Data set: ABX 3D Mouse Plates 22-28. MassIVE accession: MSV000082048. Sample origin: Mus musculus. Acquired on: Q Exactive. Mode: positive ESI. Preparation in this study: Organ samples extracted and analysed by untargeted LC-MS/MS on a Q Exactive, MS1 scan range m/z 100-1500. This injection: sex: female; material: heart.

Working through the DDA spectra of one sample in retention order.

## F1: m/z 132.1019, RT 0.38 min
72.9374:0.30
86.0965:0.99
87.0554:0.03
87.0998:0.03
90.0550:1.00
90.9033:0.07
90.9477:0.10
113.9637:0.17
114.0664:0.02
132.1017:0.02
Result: Likely formula C6H13NO2 ([M+H]+, ion C6H14NO2+). Class: Carboxylic acids and derivatives. Estimated probability 0.99.
Chance of each structure for C6H13NO2 [M+H]+: 2-(propan-2-ylamino)propanoic acid, CC(C)NC(C)C(=O)O (0.26) | Leucine, CC(C)CC(N)C(=O)O (0.07) | something else (0.67)
Peaks: 86.0965 = C5H12N+ loss of CH2O2 | 90.0550 = C3H8NO2+ loss of C3H6 | 132.1017 = precursor

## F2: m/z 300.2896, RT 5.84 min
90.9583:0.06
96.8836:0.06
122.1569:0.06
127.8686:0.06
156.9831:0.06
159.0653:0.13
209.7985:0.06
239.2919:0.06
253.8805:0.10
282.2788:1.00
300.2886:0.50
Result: Likely formula C18H37NO2 ([M+H]+, ion C18H38NO2+). Estimated probability 0.95.
Peaks: 282.2788 = C18H36NO+ loss of H2O | 300.2886 = precursor

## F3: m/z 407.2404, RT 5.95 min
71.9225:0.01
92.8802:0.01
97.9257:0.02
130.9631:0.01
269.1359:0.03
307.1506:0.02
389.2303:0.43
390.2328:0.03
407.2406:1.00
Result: Likely formula C21H36O6 ([M+Na]+, ion C21H36NaO6+). Estimated probability 0.97.
Peaks: 269.1359 = C12H22NaO5+ loss of C9H14O | 307.1506 = C15H24NaO5+ loss of C6H12O | 389.2303 = C21H34NaO5+ loss of H2O | 407.2406 = precursor

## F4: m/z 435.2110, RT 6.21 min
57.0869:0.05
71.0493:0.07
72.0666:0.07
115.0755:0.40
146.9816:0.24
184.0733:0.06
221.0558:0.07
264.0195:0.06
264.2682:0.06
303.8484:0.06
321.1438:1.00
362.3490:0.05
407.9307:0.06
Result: Likely formula C18H37O8P ([M+Na]+, ion C18H37NaO8P+). Class: Organic phosphoric acids and derivatives. Estimated probability 0.95.
Chance of each structure for C18H37O8P [M+Na]+: bis(2-butoxyethyl) 2-(4-oxobutoxy)ethyl phosphate, CCCCOCCOP(=O)(OCCOCCCC)OCCOCCCC=O (0.11) | CCCCOCCOP(=O)(OCCOCCCC)OCCOC(=O)CCC (in silico) (0.08) | CCCCOCCOP(=O)(OCCOCCCC)OCCOC(=O)C(C)C (in silico) (0.03) | something else (0.78)
Peaks: 71.0493 = C4H7O+ | 115.0755 = C6H11O2+ | 146.9816 = C2H5NaO4P+ | 221.0558 = C6H15NaO5P+ | 321.1438 = C12H27NaO6P+ loss of C6H10O2

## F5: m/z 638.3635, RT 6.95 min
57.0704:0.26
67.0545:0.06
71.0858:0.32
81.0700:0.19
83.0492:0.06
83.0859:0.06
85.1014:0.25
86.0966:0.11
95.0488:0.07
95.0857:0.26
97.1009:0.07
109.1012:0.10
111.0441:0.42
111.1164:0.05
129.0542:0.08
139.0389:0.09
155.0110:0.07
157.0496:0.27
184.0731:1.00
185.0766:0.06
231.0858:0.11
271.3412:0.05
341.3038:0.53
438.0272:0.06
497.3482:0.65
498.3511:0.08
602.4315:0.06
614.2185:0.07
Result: Ion formula C30H57NO11P+; adduct and structure open. Class: Glycerophospholipids. Estimated probability 0.94.
Peaks: 57.0704 = C4H9+ | 67.0545 = C5H7+ | 71.0858 = C5H11+ | 81.0700 = C6H9+ | 83.0492 = C5H7O+ | 83.0859 = C6H11+ | 85.1014 = C6H13+ | 86.0966 = C5H12N+ | 95.0488 = C6H7O+ | 95.0857 = C7H11+ | 97.1009 = C7H13+ | 109.1012 = C8H13+ | 111.0441 = C6H7O2+ | 111.1164 = C8H15+ | 129.0542 = C6H9O3+ | 139.0389 = C7H7O3+ | 155.0110 = C3H8O5P+ | 157.0496 = C7H9O4+ | 184.0731 = C5H15NO4P+ | 231.0858 = C10H15O6+ | 341.3038 = C21H41O3+ | 497.3482 = C28H49O7+ loss of C2H8NO4P
